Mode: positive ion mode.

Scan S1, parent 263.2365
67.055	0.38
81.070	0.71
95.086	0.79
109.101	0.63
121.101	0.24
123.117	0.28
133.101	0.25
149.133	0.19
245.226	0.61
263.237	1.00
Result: Ion formula C18H31O+; adduct and structure open. Likely class: Fatty Acyls. RT = 5.3 min.
Peak assignments: m/z 67.055 C5H7+ | m/z 81.070 C6H9+ | m/z 95.086 C7H11+ | m/z 109.101 C8H13+ | m/z 121.101 C9H13+ | m/z 123.117 C9H15+ | m/z 133.101 C10H13+ | m/z 149.133 C11H17+ | m/z 245.226 C18H29+ (loss of H2O) | m/z 263.237 C18H31O+ precursor

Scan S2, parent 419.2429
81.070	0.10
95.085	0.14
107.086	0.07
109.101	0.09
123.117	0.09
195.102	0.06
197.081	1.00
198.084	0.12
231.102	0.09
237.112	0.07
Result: Likely formula C24H34O6 ([M+H]+, ion C24H35O6+). Likely class: Prenol lipids. RT = 5.4 min.
Candidates for C24H34O6 [M+H]+, with the chance of each: COC1=C(OC)C(=O)C(CC=C(C)CCC=C(C)CCCC(C)C(=O)O)=C(C)C1=O (in silico): 0.11 | something else: 0.89
Peak assignments: m/z 81.070 C6H9+ | m/z 95.085 C7H11+ | m/z 107.086 C8H11+ | m/z 109.101 C8H13+ | m/z 123.117 C9H15+ | m/z 195.102 C11H15O3+ | m/z 197.081 C10H13O4+ | m/z 231.102 C14H15O3+ | m/z 237.112 C13H17O4+

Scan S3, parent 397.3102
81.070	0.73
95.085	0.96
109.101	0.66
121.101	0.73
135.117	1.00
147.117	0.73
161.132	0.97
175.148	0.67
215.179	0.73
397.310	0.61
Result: Ion formula C27H41O2+; adduct and structure open. RT = 5.4 min.
Peak assignments: m/z 81.070 C6H9+ | m/z 95.085 C7H11+ | m/z 109.101 C8H13+ | m/z 121.101 C9H13+ | m/z 135.117 C10H15+ | m/z 147.117 C11H15+ | m/z 161.132 C12H17+ | m/z 175.148 C13H19+ | m/z 215.179 C16H23+ | m/z 397.310 C27H41O2+ precursor

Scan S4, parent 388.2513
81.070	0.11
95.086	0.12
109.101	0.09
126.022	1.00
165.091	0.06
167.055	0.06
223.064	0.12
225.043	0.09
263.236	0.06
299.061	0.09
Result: Level 3: C20H37NO4S | [M+H]+ | FA 18:2 amide of taurine or isomer. Double-bond position and branching are not determined. Belongs to N-acyl amide. RT = 5.4 min.
Peak assignments: m/z 81.070 C6H9+ | m/z 95.086 C7H11+ | m/z 109.101 C8H13+ | m/z 126.022 C2H8NO3S+ | m/z 263.236 C18H31O+

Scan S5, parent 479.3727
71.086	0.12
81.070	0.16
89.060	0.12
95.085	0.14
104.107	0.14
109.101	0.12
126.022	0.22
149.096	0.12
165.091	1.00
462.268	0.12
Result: Likely formula C29H50O5 ([M+H]+, ion C29H51O5+). Likely class: Prenol lipids. RT = 5.4 min.
Candidates for C29H50O5 [M+H]+, with the chance of each: Cc1c(C)c2c(c(C)c1O)CCC(C)(CCCC(C)CCCC(C)(O)CCC(O)C(C)(C)O)O2: 0.30 | Cc1c(C)c2c(c(C)c1O)CCC(C)(CCCC(CO)CCCC(CO)CCCC(C)CO)O2: 0.09 | CCC(O)C(O)CCC(C)(O)CCCC(C)CCCC1(C)CCc2c(C)c(O)c(C)c(C)c2O1: 0.07 | something else: 0.54
Peak assignments: m/z 71.086 C5H11+ | m/z 81.070 C6H9+ | m/z 95.085 C7H11+ | m/z 109.101 C8H13+ | m/z 149.096 C10H13O+ | m/z 165.091 C10H13O2+

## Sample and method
Organism: Mus musculus
MS platform: Q-Exactive
Preparation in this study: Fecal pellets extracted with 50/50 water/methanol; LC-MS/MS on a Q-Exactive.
Sample: treatment: room air control; latitude and longitude as deposited: 32.84 N, 117.26 W; dose: 4 weeks; genotype: LDLR knockout; medium: high-fat diet; setting: On counter; material: feces; extract: 50/50 water/methanol; time: collection 5; cage: 11
Title: Mouse Fecal Metabolites
Repository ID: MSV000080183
